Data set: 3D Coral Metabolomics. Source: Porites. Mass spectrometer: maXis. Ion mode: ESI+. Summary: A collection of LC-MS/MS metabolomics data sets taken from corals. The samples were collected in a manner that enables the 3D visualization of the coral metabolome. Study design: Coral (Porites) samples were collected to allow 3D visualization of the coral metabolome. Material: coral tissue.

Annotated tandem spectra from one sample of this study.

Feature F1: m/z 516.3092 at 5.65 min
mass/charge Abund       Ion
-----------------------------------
86.097      0.29        C5H12N+
104.108     0.33        C5H14NO+
125.017     0.17
131.081     0.14
174.874     0.17
184.075     1.00
185.076     0.29
205.104     0.14
288.964     0.18
498.303     0.15
Level 3: LPC 18:4 | C26H46NO7P | [M+H]+.

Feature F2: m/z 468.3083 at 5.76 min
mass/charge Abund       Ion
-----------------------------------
104.108     0.27        C5H14NO+
105.113     0.09
125.002     0.14
150.059     0.08
184.074     1.00
184.892     0.09
185.079     0.11
185.114     0.08
271.107     0.09
290.118     0.09
lysophosphatidylcholine; LPC 14:0; C22H46NO7P; [M+H]+.

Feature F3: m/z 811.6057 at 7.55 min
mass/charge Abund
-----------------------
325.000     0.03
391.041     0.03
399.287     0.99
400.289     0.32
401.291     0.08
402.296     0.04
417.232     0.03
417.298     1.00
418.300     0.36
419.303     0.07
The ion is C48H84NaO8+. Estimated probability 0.98.

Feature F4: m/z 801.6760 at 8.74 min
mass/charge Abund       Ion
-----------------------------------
97.065      0.06        C6H9O+
232.853     0.07
233.225     0.07        C17H29+
365.326     0.08
383.329     0.10        C27H43O+
401.342     1.00        C27H45O2+
402.342     0.35
403.351     0.11
484.207     0.06
770.714     0.06
The ion is C54H89O4+. Estimated probability 0.95.

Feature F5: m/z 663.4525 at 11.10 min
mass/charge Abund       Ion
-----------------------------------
206.891     0.09
439.204     0.31        C26H32O4P+
440.207     0.14
495.265     1.00        C30H40O4P+
496.269     0.26
551.328     0.71        C34H48O4P+
552.333     0.37
607.388     0.36        C38H56O4P+ loss of C4H8
608.393     0.13
663.452     0.10        C42H64O4P+ precursor
Tentative: Tris(2,4-di-tert-butylphenyl)phosphate (C42H63O4P, [M+H]+), CC(C)(C)c1ccc(OP(=O)(Oc2ccc(C(C)(C)C)cc2C(C)(C)C)Oc2ccc(C(C)(C)C)cc2C(C)(C)C)c(C(C)(C)C)c1, or a close isomer.
